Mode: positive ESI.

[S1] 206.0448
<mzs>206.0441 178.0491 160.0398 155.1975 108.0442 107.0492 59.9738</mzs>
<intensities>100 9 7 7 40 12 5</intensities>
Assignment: Best ion formula, uncertain: C10H8NO4+. Confidence 0.88. It comes off at 0.6 min.
Candidates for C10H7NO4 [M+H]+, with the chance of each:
- xanthurenic acid, O=C(O)c1cc(O)c2cccc(O)c2n1 (0.42)
- other (0.58)

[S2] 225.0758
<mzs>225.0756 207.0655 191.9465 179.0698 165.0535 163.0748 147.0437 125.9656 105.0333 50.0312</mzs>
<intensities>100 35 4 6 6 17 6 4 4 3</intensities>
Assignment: Peaks explained: 207.0655 C11H11O4+, 179.0698 C10H11O3+, 163.0748 C10H11O2+, 147.0437 C9H7O2+. C11H13O5+; most likely C11H12O5 as [M+H]+. No structure assigned. Confidence 0.91. It comes off at 3.4 min.

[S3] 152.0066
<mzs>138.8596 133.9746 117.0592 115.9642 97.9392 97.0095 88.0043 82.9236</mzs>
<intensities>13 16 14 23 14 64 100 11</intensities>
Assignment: No annotation. It comes off at 11.5 min.

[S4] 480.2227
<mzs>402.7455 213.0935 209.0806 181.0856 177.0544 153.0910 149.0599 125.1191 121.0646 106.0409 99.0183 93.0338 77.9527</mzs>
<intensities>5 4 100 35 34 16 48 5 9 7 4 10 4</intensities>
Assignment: Assigned ions: 209.0806 C11H13O4+, 181.0856 C10H13O3+, 177.0544 C10H9O3+, 153.0910 C9H13O2+, 149.0599 C9H9O2+, 93.0338 C6H5O+. C24H34NO9+; most likely C24H30O9 as [M+NH4]+. No structure assigned. Confidence 0.96. It comes off at 2.9 min.

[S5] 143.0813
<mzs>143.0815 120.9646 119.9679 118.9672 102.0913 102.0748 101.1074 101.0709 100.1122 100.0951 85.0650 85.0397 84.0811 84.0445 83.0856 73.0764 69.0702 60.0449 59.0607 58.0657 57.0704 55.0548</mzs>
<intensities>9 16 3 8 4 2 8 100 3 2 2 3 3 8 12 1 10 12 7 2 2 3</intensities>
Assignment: Fragment formulas: 101.0709 C4H9N2O+, 60.0449 C2H6NO+. C6H11N2O2+; most likely C6H10N2O2 as [M+H]+. No structure assigned. Confidence 0.92. It comes off at 11.8 min.
Candidates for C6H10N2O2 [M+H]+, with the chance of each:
- N-[(Z)-2-acetamidoethenyl]acetamide, CC(=O)NC=CNC(C)=O (0.22)
- CC(=O)N=C(C)NC(C)=O (in silico) (0.09)
- other (0.69)

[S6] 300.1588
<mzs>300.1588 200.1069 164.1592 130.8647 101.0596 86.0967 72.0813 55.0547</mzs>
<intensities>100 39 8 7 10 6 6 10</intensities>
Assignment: The ion is C18H22NO3+. Confidence 0.99. It comes off at 2.6 min.

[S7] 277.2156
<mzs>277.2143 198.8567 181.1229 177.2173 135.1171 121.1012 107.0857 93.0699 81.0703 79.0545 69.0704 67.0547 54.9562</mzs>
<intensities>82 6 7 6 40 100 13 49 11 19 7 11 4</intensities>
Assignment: C18H30O3, [M+H-H2O]+: FA 18:3;O or an isomer (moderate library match). Belongs to fatty acid. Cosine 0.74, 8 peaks. It comes off at 6.2 min.

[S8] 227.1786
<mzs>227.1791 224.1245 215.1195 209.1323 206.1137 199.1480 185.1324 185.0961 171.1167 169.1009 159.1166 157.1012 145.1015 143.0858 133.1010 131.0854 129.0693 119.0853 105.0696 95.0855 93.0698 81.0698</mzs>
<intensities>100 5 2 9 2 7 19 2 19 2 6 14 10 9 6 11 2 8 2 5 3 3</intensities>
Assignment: Fragment formulas: 185.1324 C14H17+, 171.1167 C13H15+. The ion is C17H23+. Confidence 1.00. It comes off at 4.5 min.

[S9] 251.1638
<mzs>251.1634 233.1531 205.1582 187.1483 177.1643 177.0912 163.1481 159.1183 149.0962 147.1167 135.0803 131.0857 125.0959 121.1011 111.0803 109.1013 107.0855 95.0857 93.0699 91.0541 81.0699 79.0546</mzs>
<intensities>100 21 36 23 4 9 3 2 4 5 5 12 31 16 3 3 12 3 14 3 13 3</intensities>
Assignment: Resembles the [M+H]+ spectrum of parthenolide (C=C1C(=O)OC2C1CCC(C)=CCCC1(C)OC21, m/z 249.1485); the precursor differs by +H2. So [M+H]+ of C15H22O3. The scaffold is a hypothesis. It comes off at 4.4 min.

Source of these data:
Organism: Rattus norvegicus
Acquired on: Q Exactive
Method: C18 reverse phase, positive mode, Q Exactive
Extract: 50% MeOH
Material: cecum
Setting: site MI
Study: CMI - SEED - Cecum Metabolomics
Accession: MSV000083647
